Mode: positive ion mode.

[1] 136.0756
56.9653 39
87.0997 75
91.0542 999 C7H7+ (CH3NO lost)
92.0575 38
105.0204 39
107.0491 32
109.0647 37
118.0651 49 C8H8N+ (H2O lost)
119.0491 635 C8H7O+ (NH3 lost)
136.0756 803 C8H10NO+ precursor
-> Composition C8H10NO+; not identified further. Observed at 22 s.

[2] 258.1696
70.0654 153 C4H8N+ (C9H16O4 lost)
84.0445 132 C4H6NO+ (C9H18O3 lost)
84.0809 117 C5H10N+ (C8H14O4 lost)
86.0601 295 C4H8NO+ (C9H16O3 lost)
88.0757 97 C4H10NO+ (C9H14O3 lost)
98.0601 102 C5H8NO+ (C8H16O3 lost)
99.0441 94 C5H7O2+ (C8H17NO2 lost)
116.0706 156 C5H10NO2+ (C8H14O2 lost)
124.0757 158 C7H10NO+ (C6H14O3 lost)
125.0961 110 C8H13O+ (C5H11NO3 lost)
164.1069 87 C10H14NO+ (C3H10O3 lost)
170.1174 150 C9H16NO2+ (C4H8O2 lost)
182.1176 142 C10H16NO2+ (C3H8O2 lost)
200.1281 112 C10H18NO3+ (C3H6O lost)
212.1280 114 C11H18NO3+ (C2H6O lost)
222.1492 201 C13H20NO2+ (2 H2O lost)
240.1599 328 C13H22NO3+ (H2O lost)
258.1698 999 C13H24NO4+ precursor
-> Composition C13H24NO4+; not identified further. Observed at 25 s.

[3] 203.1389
60.0448 299 C2H6NO+ (C7H13NO2 lost)
70.0654 237 C4H8N+ (C5H11NO3 lost)
86.0601 111 C4H8NO+ (C5H11NO2 lost)
86.0965 999 C5H12N+ (C4H7NO3 lost)
90.0549 75 C3H8NO2+ (C6H11NO lost)
100.0756 160 C5H10NO+ (C4H9NO2 lost)
101.0597 136 C5H9O2+ (C4H10N2O lost)
114.0549 292 C5H8NO2+ (C4H11NO lost)
116.0706 139 C5H10NO2+ (C4H9NO lost)
126.0550 91 C6H8NO2+ (C3H11NO lost)
126.0914 62 C7H12NO+ (C2H7NO2 lost)
140.1070 96 C8H14NO+ (CH5NO2 lost)
143.0705 66 C7H11O3+ (C2H8N2 lost)
144.1018 64 C7H14NO2+ (C2H5NO lost)
158.1167 56 C8H16NO2+ (CH3NO lost)
174.9915 90
193.0019 74
203.1379 116 C9H19N2O3+ precursor
-> Composition C9H19N2O3+; not identified further. Observed at 22 s.

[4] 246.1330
70.0654 83 C4H8N+ (C7H12O5 lost)
72.0810 303 C4H10N+ (C7H10O5 lost)
83.0604 80
84.0445 199 C4H6NO+ (C7H14O4 lost)
86.0965 999 C5H12N+ (C6H8O5 lost)
113.0345 76
116.0705 93 C5H10NO2+ (C6H10O3 lost)
118.0862 194 C5H12NO2+ (C6H8O3 lost)
128.0705 83 C6H10NO2+ (C5H10O3 lost)
131.0576 148
182.1171 139 C10H16NO2+ (CH2O2 + H2O lost)
183.1127 373
200.1279 624 C10H18NO3+ (CH2O2 lost)
218.1386 77 C10H20NO4+ (CO lost)
228.1221 182 C11H18NO4+ (H2O lost)
228.1338 145
229.1181 203
246.1329 301 C11H20NO5+ precursor
-> Composition C11H20NO5+; not identified further. Class: Carboxylic acids and derivatives. Observed at 22 s.

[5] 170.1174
70.0654 90 C4H8N+ (C5H8O2 lost)
71.0494 92 C4H7O+ (C5H9NO lost)
81.0700 122 C6H9+ (C3H7NO2 lost)
83.0492 908 C5H7O+ (C4H9NO lost)
93.0699 139 C7H9+ (C2H7NO2 lost)
94.0651 204 C6H8N+ (C3H8O2 lost)
95.0491 236 C6H7O+ (C3H9NO lost)
109.0647 206 C7H9O+ (C2H7NO lost)
111.0804 251 C7H11O+ (C2H5NO lost)
123.0803 131 C8H11O+ (CH5NO lost)
125.0597 211 C7H9O2+ (C2H7N lost)
127.0753 999 C7H11O2+ (C2H5N lost)
142.0499 180
151.0863 156
152.0706 91
152.1069 191 C9H14NO+ (H2O lost)
153.0910 506 C9H13O2+ (NH3 lost)
170.1174 573 C9H16NO2+ precursor
-> Composition C9H16NO2+; not identified further. Observed at 24 s.

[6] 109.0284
53.0391 111 C4H5+ (C2O2 lost)
56.9652 82
81.0336 999 C5H5O+ (CO lost)
82.0369 32
87.0041 132
109.0284 307 C6H5O2+ precursor
-> Composition C6H5O2+; not identified further. Observed at 24 s.
Possible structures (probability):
- 1,4-benzoquinone, O=C1C=CC(=O)C=C1 as [M+H]+: 27%
- 5-Hydroxymethyl-2-furancarboxaldehyde, O=Cc1ccc(CO)o1 as [M+H-H2O]+: 10%
- 1,2-Benzoquinone, O=C1C=CC=CC1=O as [M+H]+: 6%
- other: 57%

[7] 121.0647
56.0499 16
56.9652 24
74.0602 17
77.0387 12
91.0542 235 C7H7+ (CH2O lost)
93.0699 397 C7H9+ (CO lost)
94.0731 17
95.0490 140 C6H7O+ (C2H2 lost)
103.0542 303 C8H7+ (H2O lost)
104.0575 14
104.0705 16
105.0447 22
112.0393 32
121.0647 999 C8H9O+ precursor
-> Composition C8H9O+; not identified further. Observed at 21 s.

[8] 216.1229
70.0290 146 C3H4NO+ (C7H14O3 lost)
70.0654 601 C4H8N+ (C6H10O4 lost)
72.0810 999 C4H10N+ (C6H8O4 lost)
74.0602 99 C3H8NO+ (C7H10O3 lost)
86.0601 239 C4H8NO+ (C6H10O3 lost)
88.0393 615 C3H6NO2+ (C7H12O2 lost)
99.0440 136 C5H7O2+ (C5H11NO2 lost)
112.0756 97 C6H10NO+ (C4H8O3 lost)
116.0706 769 C5H10NO2+ (C5H8O2 lost)
140.1069 231 C8H14NO+ (C2H4O3 lost)
156.1020 100 C8H14NO2+ (C2H4O2 lost)
158.0812 112 C7H12NO3+ (C3H6O lost)
174.9914 310
180.1014 97 C10H14NO2+ (2 H2O lost)
181.0857 123 C10H13O3+ (H2O + NH3 lost)
193.0019 251
198.1123 370 C10H16NO3+ (H2O lost)
216.1231 687 C10H18NO4+ precursor
-> Composition C10H18NO4+; not identified further. May be an in-source fragment. Observed at 23 s.

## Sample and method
Source given for the study: environmental samples
Acquired on: Q Exactive
Preparation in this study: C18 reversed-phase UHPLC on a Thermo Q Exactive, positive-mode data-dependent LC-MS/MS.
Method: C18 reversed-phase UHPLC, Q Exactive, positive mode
Title: EMP 500 Metabolomics
